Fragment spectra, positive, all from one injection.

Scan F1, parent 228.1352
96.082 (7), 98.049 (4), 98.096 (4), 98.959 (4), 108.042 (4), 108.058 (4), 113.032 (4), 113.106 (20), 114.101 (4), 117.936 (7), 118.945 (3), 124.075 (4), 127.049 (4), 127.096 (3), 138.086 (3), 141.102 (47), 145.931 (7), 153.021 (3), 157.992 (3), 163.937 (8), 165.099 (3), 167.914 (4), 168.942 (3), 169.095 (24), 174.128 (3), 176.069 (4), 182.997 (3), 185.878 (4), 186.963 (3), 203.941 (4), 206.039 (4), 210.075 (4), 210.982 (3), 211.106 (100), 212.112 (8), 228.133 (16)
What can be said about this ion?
Best ion formula, uncertain: C10H18N3O3+. Elutes at 55 s.
Fragment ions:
- 228.133 precursor
- 211.106 C10H15N2O3+ (loss of NH3)
- 169.095 C8H13N2O2+ (loss of C2H5NO)
- 141.102 C7H13N2O+ (loss of C3H5NO2)
- 127.049 C5H7N2O2+ (loss of C5H11NO)
- 124.075 C7H10NO+ (loss of C3H8N2O2)
- 113.106 C6H13N2+ (loss of C4H5NO3)
- 96.082 C6H10N+ (loss of C4H8N2O3)
Ranked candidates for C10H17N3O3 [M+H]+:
- 0.19 CC(C)CC1NC(=O)C(CC(N)=O)NC1=O
- 0.10 Cordycedipeptide A, CCC(C)C1NC(=O)C(CC(N)=O)NC1=O
- 0.71 not listed

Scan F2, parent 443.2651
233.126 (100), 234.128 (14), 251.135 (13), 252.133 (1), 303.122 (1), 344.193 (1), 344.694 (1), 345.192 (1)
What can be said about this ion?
The ion is C22H36N4NaO4+. Elutes at 187 s.
Fragment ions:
- 251.135 C11H20N2NaO3+ (loss of C11H16N2O)

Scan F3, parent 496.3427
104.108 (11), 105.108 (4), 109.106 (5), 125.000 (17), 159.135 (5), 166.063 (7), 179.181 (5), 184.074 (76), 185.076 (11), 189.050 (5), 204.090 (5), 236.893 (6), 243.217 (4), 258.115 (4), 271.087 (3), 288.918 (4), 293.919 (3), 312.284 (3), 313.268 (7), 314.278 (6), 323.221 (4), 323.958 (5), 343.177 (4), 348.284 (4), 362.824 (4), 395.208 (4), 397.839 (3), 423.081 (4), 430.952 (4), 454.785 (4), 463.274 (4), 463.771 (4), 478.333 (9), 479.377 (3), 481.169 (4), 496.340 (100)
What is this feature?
lysophosphatidylcholine; LPC 16:0; C24H50NO7P; [M+H]+. Branching and the place of the chain on the backbone are not determined. Elutes at 550 s.
Fragment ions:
- 496.340 precursor
- 478.333 C24H49NO6P+ (loss of H2O)
- 189.050 C4H14O6P+
- 179.181 C13H23+
- 125.000 C2H6O4P+
- 104.108 C5H14NO+

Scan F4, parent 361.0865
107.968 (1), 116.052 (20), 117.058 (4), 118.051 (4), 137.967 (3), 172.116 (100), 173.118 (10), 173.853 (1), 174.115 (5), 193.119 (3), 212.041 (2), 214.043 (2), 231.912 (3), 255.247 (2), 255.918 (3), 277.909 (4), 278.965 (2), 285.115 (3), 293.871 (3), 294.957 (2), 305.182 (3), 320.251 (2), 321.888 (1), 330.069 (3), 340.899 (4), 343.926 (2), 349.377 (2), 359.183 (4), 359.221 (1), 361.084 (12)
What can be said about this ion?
Unassigned. Elutes at 685 s.

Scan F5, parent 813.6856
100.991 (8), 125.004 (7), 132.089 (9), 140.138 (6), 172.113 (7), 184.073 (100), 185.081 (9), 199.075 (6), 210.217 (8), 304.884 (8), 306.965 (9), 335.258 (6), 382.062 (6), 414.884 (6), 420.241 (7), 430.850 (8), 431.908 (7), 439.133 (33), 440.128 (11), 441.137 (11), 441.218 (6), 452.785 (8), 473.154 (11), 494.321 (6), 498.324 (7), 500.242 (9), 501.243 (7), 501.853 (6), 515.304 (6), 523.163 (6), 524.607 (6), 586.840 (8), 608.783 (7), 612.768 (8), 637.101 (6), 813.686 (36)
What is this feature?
Lipid: SM 42:2;O2 (C47H93N2O6P, [M+H]+). Elutes at 730 s.
Fragment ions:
- 813.686 precursor
- 184.073 C5H15NO4P+
- 172.113 C12H14N+

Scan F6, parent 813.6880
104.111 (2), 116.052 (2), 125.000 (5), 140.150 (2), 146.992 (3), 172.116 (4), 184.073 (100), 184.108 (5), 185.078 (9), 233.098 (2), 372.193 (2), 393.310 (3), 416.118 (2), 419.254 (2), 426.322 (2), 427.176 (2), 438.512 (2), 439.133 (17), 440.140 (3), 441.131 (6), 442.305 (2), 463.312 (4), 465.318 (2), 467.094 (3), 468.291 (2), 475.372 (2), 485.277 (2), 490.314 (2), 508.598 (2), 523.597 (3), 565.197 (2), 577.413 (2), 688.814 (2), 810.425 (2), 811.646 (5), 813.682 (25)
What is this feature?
Level 3: SM 42:2;O2 | C47H93N2O6P | [M+H]+. Elutes at 742 s.
Fragment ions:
- 813.682 precursor
- 184.108 C6H19NO3P+

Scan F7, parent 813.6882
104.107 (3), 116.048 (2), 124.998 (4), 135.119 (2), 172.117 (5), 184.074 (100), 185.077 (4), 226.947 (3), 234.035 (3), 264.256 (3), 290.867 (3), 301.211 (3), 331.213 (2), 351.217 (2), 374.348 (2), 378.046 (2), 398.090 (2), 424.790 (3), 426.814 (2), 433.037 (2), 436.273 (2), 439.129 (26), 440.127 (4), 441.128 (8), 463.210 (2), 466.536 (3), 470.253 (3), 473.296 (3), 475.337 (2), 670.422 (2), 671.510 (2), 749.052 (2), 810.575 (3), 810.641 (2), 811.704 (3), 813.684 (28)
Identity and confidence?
SM 42:2;O2, C47H93N2O6P, [M+H]+; sphingomyelin by its class-specific fragments. Elutes at 743 s.

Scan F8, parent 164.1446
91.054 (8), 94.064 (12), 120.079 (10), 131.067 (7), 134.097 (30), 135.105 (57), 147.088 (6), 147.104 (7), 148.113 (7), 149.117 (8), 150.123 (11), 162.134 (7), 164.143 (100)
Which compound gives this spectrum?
C11H18N+; most likely C11H17N as [M+H]+. No structure assigned. Elutes at 746 s.
Fragment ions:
- 164.143 precursor
- 148.113 C10H14N+ (loss of CH4)
- 134.097 C9H12N+ (loss of C2H6)
- 120.079 C8H10N+ (loss of C3H8)
- 94.064 C6H8N+ (loss of C5H10)
- 91.054 C7H7+ (loss of C4H11N)
Ranked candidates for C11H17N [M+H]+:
- 0.08 2,6-dipropylpyridine, CCCc1cccc(CCC)n1
- 0.08 2-butan-2-yl-4,5-dimethylpyridine, CCC(C)c1cc(C)c(C)cn1
- 0.84 not listed

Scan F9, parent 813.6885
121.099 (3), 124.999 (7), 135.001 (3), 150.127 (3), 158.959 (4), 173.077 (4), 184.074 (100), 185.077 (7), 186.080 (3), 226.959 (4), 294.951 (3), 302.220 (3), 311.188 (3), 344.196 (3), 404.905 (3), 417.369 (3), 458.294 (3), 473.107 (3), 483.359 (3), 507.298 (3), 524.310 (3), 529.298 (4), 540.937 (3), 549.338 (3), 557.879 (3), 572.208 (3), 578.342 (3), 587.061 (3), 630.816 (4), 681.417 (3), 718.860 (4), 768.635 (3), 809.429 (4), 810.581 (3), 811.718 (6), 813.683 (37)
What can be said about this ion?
Fragments are those of a sphingomyelin. Mass fits SM 42:2;O2, C47H93N2O6P, as [M+H]+. Sum composition; the individual chains are not resolved. Elutes at 773 s.

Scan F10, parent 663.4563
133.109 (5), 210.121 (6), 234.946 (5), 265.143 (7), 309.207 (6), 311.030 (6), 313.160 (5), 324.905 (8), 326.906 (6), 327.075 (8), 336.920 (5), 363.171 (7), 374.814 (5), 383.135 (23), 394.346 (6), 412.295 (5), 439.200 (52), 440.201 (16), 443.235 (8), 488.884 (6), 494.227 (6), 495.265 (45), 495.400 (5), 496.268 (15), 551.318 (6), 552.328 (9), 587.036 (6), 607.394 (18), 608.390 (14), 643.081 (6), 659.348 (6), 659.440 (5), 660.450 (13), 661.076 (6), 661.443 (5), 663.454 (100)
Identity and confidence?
The ion is C42H64O4P+. Elutes at 789 s.
Fragment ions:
- 663.454 precursor
- 607.394 C38H56O4P+ (loss of C4H8)
- 495.265 C30H40O4P+ (loss of C12H24)
- 443.235 C26H36O4P+
- 439.200 C26H32O4P+
- 383.135 C22H24O4P+
- 327.075 C18H16O4P+
- 313.160 C23H21O+
Ranked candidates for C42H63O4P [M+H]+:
- 0.10 Tris(2,4-di-tert-butylphenyl)phosphate, CC(C)(C)c1ccc(OP(=O)(Oc2ccc(C(C)(C)C)cc2C(C)(C)C)Oc2ccc(C(C)(C)C)cc2C(C)(C)C)c(C(C)(C)C)c1
- 0.90 not listed

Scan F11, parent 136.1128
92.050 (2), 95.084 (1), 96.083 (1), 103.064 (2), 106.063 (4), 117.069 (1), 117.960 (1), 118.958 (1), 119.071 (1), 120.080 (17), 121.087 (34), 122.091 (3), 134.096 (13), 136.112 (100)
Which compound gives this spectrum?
The ion is C9H14N+. Likely class: Pyridines and derivatives. Elutes at 795 s.
Fragment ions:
- 136.112 precursor
- 120.080 C8H10N+ (loss of CH4)
- 106.063 C7H8N+ (loss of C2H6)
- 95.084 C7H11+ (loss of C2H3N)
- 92.050 C6H6N+ (loss of C3H8)

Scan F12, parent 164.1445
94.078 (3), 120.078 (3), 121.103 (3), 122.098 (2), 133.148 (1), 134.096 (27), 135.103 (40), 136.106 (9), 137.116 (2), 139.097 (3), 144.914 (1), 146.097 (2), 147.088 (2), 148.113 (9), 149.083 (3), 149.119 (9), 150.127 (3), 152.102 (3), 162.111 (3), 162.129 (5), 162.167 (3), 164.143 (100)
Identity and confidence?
C11H18N+; most likely C11H17N as [M+H]+. No structure assigned. Likely class: Pyridines and derivatives. Elutes at 811 s.
Fragment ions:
- 164.143 precursor
- 150.127 C10H16N+ (loss of CH2)
- 148.113 C10H14N+ (loss of CH4)
- 134.096 C9H12N+ (loss of C2H6)
- 122.098 C8H12N+ (loss of C3H6)
- 121.103 C9H13+ (loss of C2H5N)

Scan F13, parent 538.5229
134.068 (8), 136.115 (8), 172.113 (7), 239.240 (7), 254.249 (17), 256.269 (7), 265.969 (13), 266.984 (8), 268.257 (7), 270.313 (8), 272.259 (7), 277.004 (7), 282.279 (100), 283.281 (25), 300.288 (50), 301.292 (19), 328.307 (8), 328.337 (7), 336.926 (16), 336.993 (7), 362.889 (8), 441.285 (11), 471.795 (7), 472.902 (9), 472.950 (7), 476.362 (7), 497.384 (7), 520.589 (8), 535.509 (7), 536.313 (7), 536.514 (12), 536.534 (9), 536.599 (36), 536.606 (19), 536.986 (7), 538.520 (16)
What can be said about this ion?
The ion is C34H68NO3+. Elutes at 812 s.
Fragment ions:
- 538.520 precursor
- 300.288 C18H38NO2+
- 282.279 C18H36NO+
- 272.259 C16H34NO2+
- 270.313 C18H40N+
- 254.249 C16H32NO+

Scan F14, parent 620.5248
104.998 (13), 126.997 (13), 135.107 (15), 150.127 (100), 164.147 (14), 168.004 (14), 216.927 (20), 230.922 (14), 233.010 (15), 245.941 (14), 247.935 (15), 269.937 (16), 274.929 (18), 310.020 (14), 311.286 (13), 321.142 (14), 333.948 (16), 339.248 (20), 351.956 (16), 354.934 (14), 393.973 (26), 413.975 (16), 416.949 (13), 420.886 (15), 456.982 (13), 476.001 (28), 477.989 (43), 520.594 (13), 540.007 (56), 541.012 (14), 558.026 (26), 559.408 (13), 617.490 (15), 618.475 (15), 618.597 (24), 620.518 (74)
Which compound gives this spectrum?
No annotation. Elutes at 826 s.

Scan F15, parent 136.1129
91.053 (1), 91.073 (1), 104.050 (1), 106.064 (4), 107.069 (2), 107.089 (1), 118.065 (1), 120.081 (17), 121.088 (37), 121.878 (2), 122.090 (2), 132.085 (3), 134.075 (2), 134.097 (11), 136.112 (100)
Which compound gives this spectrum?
The ion is C9H14N+. Likely class: Pyridines and derivatives. Elutes at 827 s.
Fragment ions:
- 136.112 precursor
- 120.081 C8H10N+ (loss of CH4)
- 106.064 C7H8N+ (loss of C2H6)

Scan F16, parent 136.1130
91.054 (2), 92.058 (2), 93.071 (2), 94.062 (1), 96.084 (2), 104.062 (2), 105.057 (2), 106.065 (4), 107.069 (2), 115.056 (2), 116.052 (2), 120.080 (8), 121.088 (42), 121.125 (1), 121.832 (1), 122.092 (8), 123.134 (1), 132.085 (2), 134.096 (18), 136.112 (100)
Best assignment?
The ion is C9H14N+. Likely class: Pyridines and derivatives. Elutes at 829 s.
Fragment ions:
- 136.112 precursor
- 120.080 C8H10N+ (loss of CH4)
- 106.065 C7H8N+ (loss of C2H6)
- 93.071 C7H9+ (loss of C2H5N)
- 91.054 C7H7+ (loss of C2H7N)

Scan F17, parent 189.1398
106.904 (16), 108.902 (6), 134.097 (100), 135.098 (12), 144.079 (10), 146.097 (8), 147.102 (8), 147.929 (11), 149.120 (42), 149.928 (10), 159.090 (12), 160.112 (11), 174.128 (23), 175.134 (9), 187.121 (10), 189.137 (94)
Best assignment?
Best ion formula, uncertain: C12H17N2+. Elutes at 832 s.
Fragment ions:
- 189.137 precursor
- 160.112 C11H14N+ (loss of CH3N)
- 159.090 C10H11N2+ (loss of C2H6)
- 146.097 C10H12N+ (loss of C2H5N)
- 144.079 C10H10N+ (loss of C2H7N)
- 134.097 C9H12N+ (loss of C3H5N)

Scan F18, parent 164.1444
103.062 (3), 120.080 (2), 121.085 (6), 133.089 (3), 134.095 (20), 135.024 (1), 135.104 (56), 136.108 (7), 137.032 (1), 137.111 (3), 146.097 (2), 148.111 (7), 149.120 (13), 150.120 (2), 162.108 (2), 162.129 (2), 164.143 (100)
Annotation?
C11H18N+; most likely C11H17N as [M+H]+. No structure assigned. Elutes at 843 s.
Fragment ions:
- 164.143 precursor
- 148.111 C10H14N+ (loss of CH4)
- 134.095 C9H12N+ (loss of C2H6)
- 120.080 C8H10N+ (loss of C3H8)

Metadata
Species: Streptococcus pneumoniae
Instrument: maXis
Run details: material: biofilm extract
Project: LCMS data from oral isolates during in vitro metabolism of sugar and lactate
Tags: oral bacteria
